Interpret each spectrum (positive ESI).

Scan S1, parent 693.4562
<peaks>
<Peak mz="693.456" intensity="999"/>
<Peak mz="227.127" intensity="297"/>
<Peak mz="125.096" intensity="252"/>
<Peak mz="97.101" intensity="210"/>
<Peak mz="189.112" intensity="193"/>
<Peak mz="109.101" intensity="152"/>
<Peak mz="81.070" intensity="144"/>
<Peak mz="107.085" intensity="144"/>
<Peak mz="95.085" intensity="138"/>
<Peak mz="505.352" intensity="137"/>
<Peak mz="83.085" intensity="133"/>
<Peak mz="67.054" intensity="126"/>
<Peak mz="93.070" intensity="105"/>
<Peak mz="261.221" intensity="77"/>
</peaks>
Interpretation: Peaks explained: 227.127 C12H19O4+, 189.112 C9H17O4+, 109.101 C8H13+, 107.085 C8H11+, 97.101 C7H13+, 81.070 C6H9+. Formula only (level 4): ion C39H65O10+; adduct uncertain. Elutes at 8.1 min.

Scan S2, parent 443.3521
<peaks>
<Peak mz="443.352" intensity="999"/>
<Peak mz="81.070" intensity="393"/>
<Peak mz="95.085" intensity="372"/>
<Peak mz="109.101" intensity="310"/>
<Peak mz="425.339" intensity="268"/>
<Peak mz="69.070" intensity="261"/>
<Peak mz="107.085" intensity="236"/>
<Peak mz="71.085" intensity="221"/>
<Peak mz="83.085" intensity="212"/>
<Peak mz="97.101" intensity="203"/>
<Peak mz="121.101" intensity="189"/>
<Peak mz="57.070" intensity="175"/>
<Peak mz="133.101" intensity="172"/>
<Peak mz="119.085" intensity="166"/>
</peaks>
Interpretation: Fragment formulas: 109.101 C8H13+, 107.085 C8H11+, 95.085 C7H11+, 81.070 C6H9+, 71.085 C5H11+, 69.070 C5H9+. Level 3: related to the [M+H]+ ion of Ergosterol peroxide, CC(C)C(C)C=CC(C)C1CCC2C1(C)CCC1C23C=CC2(CC(O)CCC12C)OO3, with +CH2 (+14.0157 Da). Likely C29H46O3, observed as [M+H]+. Treat the relationship as a lead only. Elutes at 8.1 min.

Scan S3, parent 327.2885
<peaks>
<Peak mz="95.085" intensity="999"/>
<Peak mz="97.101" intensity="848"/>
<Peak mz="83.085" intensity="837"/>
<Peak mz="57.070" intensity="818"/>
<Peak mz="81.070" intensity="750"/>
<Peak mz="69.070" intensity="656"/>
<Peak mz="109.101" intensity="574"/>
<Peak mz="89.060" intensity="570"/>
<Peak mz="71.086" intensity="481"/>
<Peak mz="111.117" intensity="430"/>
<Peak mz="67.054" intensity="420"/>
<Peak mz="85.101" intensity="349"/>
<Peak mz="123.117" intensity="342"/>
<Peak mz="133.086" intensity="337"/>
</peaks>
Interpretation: Main product ions: 97.101 C7H13+, 95.085 C7H11+, 83.085 C6H11+, 81.070 C6H9+, 69.070 C5H9+, 57.070 C4H9+. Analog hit: 9,10-Dihydroxystearic acid | CCCCCCCCC(O)C(O)CCCCCCCC(=O)O | [M+H-H2O]+ | delta +28.0313 | +C2H4. That gives C20H39O3+. The formula is firmer than the structure. Elutes at 8.1 min.

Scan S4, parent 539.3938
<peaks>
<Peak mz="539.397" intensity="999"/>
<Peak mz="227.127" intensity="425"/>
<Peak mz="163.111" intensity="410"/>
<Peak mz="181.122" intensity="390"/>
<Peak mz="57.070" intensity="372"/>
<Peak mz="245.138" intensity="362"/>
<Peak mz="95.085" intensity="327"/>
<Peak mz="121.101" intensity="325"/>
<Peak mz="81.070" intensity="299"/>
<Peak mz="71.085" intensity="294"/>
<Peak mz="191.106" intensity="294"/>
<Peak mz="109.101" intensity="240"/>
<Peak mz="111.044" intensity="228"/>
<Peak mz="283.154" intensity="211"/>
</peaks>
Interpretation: Ion formula C31H55O7+; adduct and structure open. Elutes at 8.6 min.

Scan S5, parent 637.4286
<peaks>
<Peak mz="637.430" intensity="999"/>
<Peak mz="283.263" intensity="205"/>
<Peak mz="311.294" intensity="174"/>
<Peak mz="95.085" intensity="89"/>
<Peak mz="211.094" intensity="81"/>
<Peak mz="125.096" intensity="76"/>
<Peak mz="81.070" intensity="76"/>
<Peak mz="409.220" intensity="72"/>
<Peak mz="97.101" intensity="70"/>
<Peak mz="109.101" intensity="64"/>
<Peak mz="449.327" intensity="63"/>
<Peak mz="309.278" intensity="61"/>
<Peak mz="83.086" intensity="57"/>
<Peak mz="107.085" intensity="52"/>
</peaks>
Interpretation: Peaks explained: 311.294 C20H39O2+, 283.263 C18H35O2+, 211.094 C9H16NaO4+, 95.085 C7H11+. Ion C34H62NaO9+, likely [M+Na]+ of C34H62O9; structure open. Class: Fatty Acyls. Elutes at 8.7 min.

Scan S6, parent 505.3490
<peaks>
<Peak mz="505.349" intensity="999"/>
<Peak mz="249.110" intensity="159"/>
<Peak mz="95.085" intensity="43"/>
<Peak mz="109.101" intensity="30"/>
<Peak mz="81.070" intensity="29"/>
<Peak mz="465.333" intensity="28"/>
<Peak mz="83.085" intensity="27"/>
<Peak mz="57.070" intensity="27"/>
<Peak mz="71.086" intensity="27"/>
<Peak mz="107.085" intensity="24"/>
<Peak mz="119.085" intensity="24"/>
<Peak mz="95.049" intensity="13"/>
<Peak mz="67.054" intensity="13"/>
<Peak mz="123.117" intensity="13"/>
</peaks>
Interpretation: Peaks explained: 249.110 C12H18NaO4+, 95.085 C7H11+. Ion C28H50NaO6+, likely [M+Na]+ of C28H50O6; structure open. Elutes at 8.7 min.

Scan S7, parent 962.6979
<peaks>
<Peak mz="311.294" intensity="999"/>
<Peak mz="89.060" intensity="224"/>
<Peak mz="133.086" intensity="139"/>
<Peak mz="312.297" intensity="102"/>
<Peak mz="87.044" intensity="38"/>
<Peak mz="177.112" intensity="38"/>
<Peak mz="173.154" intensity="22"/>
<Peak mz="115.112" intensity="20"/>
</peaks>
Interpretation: Fragments: 311.294 C20H39O2+, 133.086 C6H13O3+, 89.060 C4H9O2+. Ion C48H100NO17+, likely [M+NH4]+ of C48H96O17; structure open. Elutes at 8.8 min.
Ranked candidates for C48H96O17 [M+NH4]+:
CCCCCCCCCCCCCCCCCC(=O)OCCOCCOCCOCCOCCOCCOCCOCCOCCOCCOCCOCCOCCOCCOCCO (in silico), p=0.20
something else, p=0.80

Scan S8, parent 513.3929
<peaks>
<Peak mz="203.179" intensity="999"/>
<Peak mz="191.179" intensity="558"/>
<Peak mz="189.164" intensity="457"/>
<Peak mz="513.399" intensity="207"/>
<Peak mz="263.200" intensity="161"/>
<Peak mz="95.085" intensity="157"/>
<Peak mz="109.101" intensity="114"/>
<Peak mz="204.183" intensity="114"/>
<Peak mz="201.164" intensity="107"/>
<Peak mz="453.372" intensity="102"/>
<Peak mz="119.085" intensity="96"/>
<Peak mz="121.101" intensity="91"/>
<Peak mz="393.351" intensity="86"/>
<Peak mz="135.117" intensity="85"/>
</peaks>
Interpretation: Peaks explained: 203.179 C15H23+, 191.179 C14H23+, 189.164 C14H21+. Level 3: related to the [M+H]+ ion of Ursolic acid 3-acetate, CC(=O)OC1CCC2(C)C(CCC3(C)C2CC=C2C4C(C)C(C)CCC4(C(=O)O)CCC23C)C1(C)C, with +CH2 (+14.0157 Da). So [M+H]+ of C33H52O4. Most simply one more CH2 (methylated form or homolog), position undetermined. The link is tentative. Elutes at 8.9 min.

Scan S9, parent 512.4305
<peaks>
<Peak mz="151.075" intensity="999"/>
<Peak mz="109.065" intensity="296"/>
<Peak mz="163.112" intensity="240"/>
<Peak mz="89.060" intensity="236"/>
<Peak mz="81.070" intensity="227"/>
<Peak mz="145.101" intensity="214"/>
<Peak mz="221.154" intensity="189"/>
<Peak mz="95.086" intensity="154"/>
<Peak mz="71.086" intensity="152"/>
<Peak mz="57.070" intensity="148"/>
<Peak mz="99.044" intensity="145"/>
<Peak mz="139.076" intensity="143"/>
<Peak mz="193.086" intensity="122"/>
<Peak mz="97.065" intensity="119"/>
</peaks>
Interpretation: Fragments: 221.154 C14H21O2+, 163.112 C11H15O+, 151.075 C9H11O2+, 145.101 C11H13+, 109.065 C7H9O+, 81.070 C6H9+. Ion formula probably C30H58NO5+. Elutes at 9.4 min.

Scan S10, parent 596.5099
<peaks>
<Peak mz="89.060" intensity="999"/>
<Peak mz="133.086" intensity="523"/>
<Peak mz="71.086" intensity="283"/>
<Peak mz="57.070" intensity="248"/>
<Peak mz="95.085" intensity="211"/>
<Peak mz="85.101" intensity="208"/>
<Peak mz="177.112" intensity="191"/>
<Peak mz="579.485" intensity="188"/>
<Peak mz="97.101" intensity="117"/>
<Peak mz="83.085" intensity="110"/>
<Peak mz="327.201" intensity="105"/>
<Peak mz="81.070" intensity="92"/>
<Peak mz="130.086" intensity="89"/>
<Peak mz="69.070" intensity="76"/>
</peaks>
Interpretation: Fragment formulas: 95.085 C7H11+, 71.086 C5H11+, 57.070 C4H9+. Ion C32H70NO8+, likely [M+NH4]+ of C32H66O8; structure open. Class: Organooxygen compounds. Elutes at 9.4 min.
Ranked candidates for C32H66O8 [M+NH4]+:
CCCCCCCCCCCCCCCCCCOCCOCCOCCOCCOCCOCCOCCO, p=0.51
something else, p=0.49

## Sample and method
Source given for the study: built environment
Mass spectrometer: Q Exactive
Study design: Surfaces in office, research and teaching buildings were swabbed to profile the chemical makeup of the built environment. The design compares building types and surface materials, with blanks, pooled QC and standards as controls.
This injection: material: plastic surface swab; extract: 50% ethanol; setting: office building; method: C18 positive ESI Q Exactive Plus; surface location: couch
Dataset: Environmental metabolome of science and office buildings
